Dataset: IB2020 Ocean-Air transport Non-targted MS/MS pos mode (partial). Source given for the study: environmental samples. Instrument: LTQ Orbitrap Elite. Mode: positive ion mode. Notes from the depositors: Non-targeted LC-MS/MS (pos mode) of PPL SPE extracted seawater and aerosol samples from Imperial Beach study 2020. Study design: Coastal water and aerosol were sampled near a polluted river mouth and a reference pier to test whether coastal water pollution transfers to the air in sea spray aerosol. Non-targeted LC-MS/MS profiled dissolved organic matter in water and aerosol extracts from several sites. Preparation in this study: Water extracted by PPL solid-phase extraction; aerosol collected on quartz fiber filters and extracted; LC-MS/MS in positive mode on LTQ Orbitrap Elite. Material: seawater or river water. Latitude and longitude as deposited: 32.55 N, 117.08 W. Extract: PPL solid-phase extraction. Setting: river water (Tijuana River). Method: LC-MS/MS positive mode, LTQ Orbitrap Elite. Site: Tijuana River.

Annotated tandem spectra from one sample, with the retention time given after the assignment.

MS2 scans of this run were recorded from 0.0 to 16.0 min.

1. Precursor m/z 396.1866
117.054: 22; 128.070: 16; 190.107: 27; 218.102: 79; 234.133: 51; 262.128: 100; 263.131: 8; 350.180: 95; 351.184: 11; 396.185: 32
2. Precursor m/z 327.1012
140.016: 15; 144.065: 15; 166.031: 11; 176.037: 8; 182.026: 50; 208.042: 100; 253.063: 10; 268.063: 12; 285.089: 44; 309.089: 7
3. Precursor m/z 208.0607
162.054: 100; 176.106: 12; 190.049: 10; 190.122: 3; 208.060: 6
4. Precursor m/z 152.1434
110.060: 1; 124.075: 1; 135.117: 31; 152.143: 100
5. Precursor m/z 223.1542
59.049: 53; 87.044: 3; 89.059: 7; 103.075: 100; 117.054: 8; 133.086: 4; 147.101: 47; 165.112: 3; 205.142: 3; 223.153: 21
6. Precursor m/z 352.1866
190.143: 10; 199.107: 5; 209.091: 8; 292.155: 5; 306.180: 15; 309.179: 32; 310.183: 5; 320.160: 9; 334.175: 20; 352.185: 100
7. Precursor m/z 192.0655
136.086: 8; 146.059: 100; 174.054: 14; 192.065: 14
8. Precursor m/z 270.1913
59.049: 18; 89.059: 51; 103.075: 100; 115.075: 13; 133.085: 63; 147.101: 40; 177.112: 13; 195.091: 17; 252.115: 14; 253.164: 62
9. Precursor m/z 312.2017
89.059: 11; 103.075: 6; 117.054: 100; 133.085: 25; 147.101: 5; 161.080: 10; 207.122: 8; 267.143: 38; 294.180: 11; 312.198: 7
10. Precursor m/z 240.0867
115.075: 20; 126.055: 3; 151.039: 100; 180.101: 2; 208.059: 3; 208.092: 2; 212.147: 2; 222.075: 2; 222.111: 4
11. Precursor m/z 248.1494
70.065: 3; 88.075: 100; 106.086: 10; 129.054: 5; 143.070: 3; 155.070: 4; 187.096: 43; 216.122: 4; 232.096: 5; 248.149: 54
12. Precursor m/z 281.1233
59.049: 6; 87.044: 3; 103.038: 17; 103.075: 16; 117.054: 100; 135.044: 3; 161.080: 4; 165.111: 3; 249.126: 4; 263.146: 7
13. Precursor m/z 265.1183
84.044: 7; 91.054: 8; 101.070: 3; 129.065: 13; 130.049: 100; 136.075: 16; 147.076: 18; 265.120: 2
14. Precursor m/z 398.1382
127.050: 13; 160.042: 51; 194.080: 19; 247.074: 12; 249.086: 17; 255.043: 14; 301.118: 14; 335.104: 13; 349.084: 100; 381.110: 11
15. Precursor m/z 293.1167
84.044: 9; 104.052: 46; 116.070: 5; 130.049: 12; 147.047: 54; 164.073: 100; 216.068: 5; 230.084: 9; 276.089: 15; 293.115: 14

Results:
1 (396.1866): Ion formula C16H30NO10+; adduct and structure open. Retention time: 2.8 min.
Fragment ions: 117.054 = C5H9O3+; 128.070 = C6H10NO2+; 190.107 = C8H16NO4+; 218.102 = C9H16NO5+ loss of C7H14O5; 234.133 = C10H20NO5+ loss of C6H10O5; 262.128 = C11H20NO6+ loss of C5H10O4; 350.180 = C15H28NO8+ loss of CH2O2; 396.185 = C16H30NO10+ (precursor)
2 (327.1012): Likely formula C14H18N2O5S ([M+H]+, ion C14H19N2O5S+). Estimated probability 0.95. Retention time: 3.4 min.
Possible structures for C14H18N2O5S [M+H]+ (probability): 20% COC(=O)C(CSc1cc(NC(C)=O)ccc1O)NC(C)=O (in silico); 80% other
Fragment ions: 140.016 = C6H6NOS+ loss of C8H13NO4; 144.065 = C6H10NO3+ loss of C8H9NO2S; 166.031 = C8H8NOS+ loss of C6H11NO4; 176.037 = C6H10NO3S+ loss of C8H9NO2; 182.026 = C8H8NO2S+ loss of C6H11NO3; 208.042 = C10H10NO2S+ loss of C4H9NO3; 253.063 = C11H13N2O3S+ loss of C3H6O2; 268.063 = C12H14NO4S+ loss of C2H5NO; 285.089 = C12H17N2O4S+ loss of C2H2O; 309.089 = C14H17N2O4S+ loss of H2O
3 (208.0607): Likely formula C10H9NO4 ([M+H]+, ion C10H10NO4+). Retention time: 2.7 min.
Possible structures for C10H9NO4 [M+H]+ (probability): 15% 6,8-dihydroxy-3,4-dihydroisoquinoline-3-carboxylic acid, O=C(O)C1Cc2cc(O)cc(O)c2C=N1; 6% JS-1, O=C(O)C1Cc2cc(O)c(O)cc2C=N1; 79% other
Fragment ions: 162.054 = C9H8NO2+ loss of CH2O2; 190.049 = C10H8NO3+ loss of H2O; 208.060 = C10H10NO4+ (precursor)
4 (152.1434): Ion formula C10H18N+; adduct and structure open. Estimated probability 1.00. Retention time: 3.2 min.
Fragment ions: 135.117 = C10H15+ loss of NH3; 152.143 = C10H18N+ (precursor)
5 (223.1542): Likely formula C10H22O5 ([M+H]+, ion C10H23O5+). Retention time: 3.2 min.
Possible structures for C10H22O5 [M+H]+ (probability): 19% Tetraglyme, COCCOCCOCCOCCOC; 8% 1-[2-[2-(2-methoxyethoxy)ethoxy]ethoxy]propan-2-ol, COCCOCCOCCOCC(C)O; 73% other
Fragment ions: 59.049 = C3H7O+ loss of C7H16O4; 89.059 = C4H9O2+ loss of C6H14O3; 103.075 = C5H11O2+ loss of C5H12O3; 117.054 = C5H9O3+ loss of C5H14O2; 147.101 = C7H15O3+ loss of C3H8O2; 223.153 = C10H23O5+ (precursor)
6 (352.1866): Ion formula C17H26N3O5+; adduct and structure open. Retention time: 3.4 min.
Fragment ions: 190.143 = C9H20NO3+ loss of C8H6N2O2; 199.107 = C9H15N2O3+ loss of C8H11NO2; 209.091 = C10H13N2O3+ loss of C7H13NO2; 306.180 = C16H24N3O3+ loss of CH2O2; 309.179 = C16H25N2O4+ loss of HNCO; 320.160 = C16H22N3O4+ loss of CH4O; 334.175 = C17H24N3O4+ loss of H2O; 352.185 = C17H26N3O5+ (precursor)
7 (192.0655): Likely formula C10H9NO3 ([M+H]+, ion C10H10NO3+). Estimated probability 0.95. Retention time: 3.4 min.
Possible structures for C10H9NO3 [M+H]+ (probability): 43% (2-oxo-2,3-dihydro-1H-indol-3-yl)acetic acid, O=C(O)CC1C(O)=Nc2ccccc21; 57% other
Fragment ions: 146.059 = C9H8NO+ loss of CH2O2; 174.054 = C10H8NO2+ loss of H2O; 192.065 = C10H10NO3+ (precursor)
8 (270.1913): [M+NH4]+ of C11H24O6: 2,5,8,11,14-Pentaoxahexadecan-16-ol, COCCOCCOCCOCCOCCO. Estimated probability 0.92. Retention time: 3.0 min.
Possible structures for C11H24O6 [M+NH4]+ (probability): 92% 2,5,8,11,14-Pentaoxahexadecan-16-ol, COCCOCCOCCOCCOCCO; 8% other
Fragment ions: 59.049 = C3H7O+; 89.059 = C4H9O2+ loss of C7H19NO4; 103.075 = C5H11O2+ loss of C6H17NO4; 115.075 = C6H11O2+ loss of C5H17NO4; 133.085 = C6H13O3+ loss of C5H15NO3; 147.101 = C7H15O3+ loss of C4H13NO3; 177.112 = C8H17O4+ loss of C3H11NO2; 253.164 = C11H25O6+ loss of NH3
9 (312.2017): Likely formula C13H26O7 ([M+NH4]+, ion C13H30NO7+). Estimated probability 0.91. Retention time: 3.0 min.
Possible structures for C13H26O7 [M+NH4]+ (probability): 8% CCOCCOCCOCCOCCOCC(=O)OC; 7% CCOC(=O)CCOCCOCCOCCOCCO; 85% other
Fragment ions: 89.059 = C4H9O2+; 103.075 = C5H11O2+; 117.054 = C5H9O3+ loss of C8H21NO4; 133.085 = C6H13O3+ loss of C7H17NO4; 147.101 = C7H15O3+ loss of C6H15NO4; 161.080 = C7H13O4+ loss of C6H17NO3; 207.122 = C9H19O5+ loss of C4H11NO2; 267.143 = C11H23O7+ loss of C2H7N; 312.198 = C13H30NO7+ (precursor)
10 (240.0867): Ion formula C11H14NO5+; adduct and structure open. Estimated probability 1.00. Retention time: 3.2 min.
Fragment ions: 115.075 = C6H11O2+ loss of C5H3NO3; 151.039 = C8H7O3+ loss of C3H7NO2
11 (248.1494): Likely formula C11H21NO5 ([M+H]+, ion C11H22NO5+). Estimated probability 0.96. Retention time: 2.4 min.
Possible structures for C11H21NO5 [M+H]+ (probability): 8% 7-[bis(2-hydroxyethyl)amino]-7-oxoheptanoic acid, O=C(O)CCCCCC(=O)N(CCO)CCO; 6% O=C(O)CCCCCC(=O)OCCNCCO (in silico); 86% other
Fragment ions: 88.075 = C4H10NO+ loss of C7H12O4; 106.086 = C4H12NO2+ loss of C7H10O3; 129.054 = C6H9O3+ loss of C5H13NO2; 187.096 = C9H15O4+ loss of C2H7NO; 216.122 = C10H18NO4+ loss of CH4O; 248.149 = C11H22NO5+ (precursor)
12 (281.1233): Likely formula C11H20O8 ([M+H]+, ion C11H21O8+). Likely class: Carboxylic acids and derivatives. Retention time: 3.1 min.
Possible structures for C11H20O8 [M+H]+ (probability): 51% COC(=O)COCCOCCOCCOCC(=O)O; 49% other
Fragment ions: 59.049 = C3H7O+; 103.038 = C4H7O3+ loss of C7H14O5; 103.075 = C5H11O2+ loss of C6H10O6; 117.054 = C5H9O3+ loss of C6H12O5; 161.080 = C7H13O4+ loss of C4H8O4
13 (265.1183): C13H16N2O4, seen as [M+H]+. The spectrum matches Phenylacetylglutamine, N=C(O)CCC(N=C(O)Cc1ccccc1)C(=O)O (MSI level 2). Retention time: 2.9 min.
Fragment ions: 84.044 = C4H6NO+ loss of C9H11NO3; 91.054 = C7H7+ benzyl/tropylium; 101.070 = C4H9N2O+ loss of C9H8O3; 129.065 = C5H9N2O2+ loss of C8H8O2; 130.049 = C5H8NO3+ loss of C8H9NO; 136.075 = C8H10NO+ loss of C5H7NO3; 147.076 = C5H11N2O3+ loss of C8H6O; 265.120 = C13H17N2O4+ (precursor)
14 (398.1382): Ion formula C17H24N3O6S+; adduct and structure open. Retention time: 3.1 min.
Fragment ions: 127.050 = C5H7N2O2+; 160.042 = C6H10NO2S+; 194.080 = C10H12NO3+; 247.074 = C9H15N2O4S+ loss of C8H9NO2; 249.086 = C12H13N2O4+ loss of C5H11NO2S; 255.043 = C10H11N2O4S+ loss of C7H13NO2; 301.118 = C16H17N2O4+ loss of CH7NO2S; 335.104 = C16H19N2O4S+ loss of CH5NO2; 349.084 = C16H17N2O5S+ loss of CH7NO; 381.110 = C17H21N2O6S+ loss of NH3
15 (293.1167): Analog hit: gamma-Glutamylmethionine | CSCCC(NC(=O)CCC(N)C(=O)O)C(=O)O | [M+H]+ | delta +14.0157 | +CH2. Formula C11H20N2O5S, [M+H]+. Probably one more CH2 (methylated form or homolog); the site is not known. Retention time: 2.4 min.
Fragment ions: 84.044 = C4H6NO+; 104.052 = C4H10NS+ loss of C7H11NO5; 116.070 = C5H10NO2+ loss of C6H11NO3S; 130.049 = C5H8NO3+ loss of C6H13NO2S; 147.047 = C6H11O2S+ loss of C5H10N2O3; 164.073 = C6H14NO2S+ loss of C5H7NO3; 216.068 = C9H14NO3S+ loss of C2H7NO2; 230.084 = C10H16NO3S+ loss of CH5NO2; 276.089 = C11H18NO5S+ loss of NH3; 293.115 = C11H21N2O5S+ (precursor)
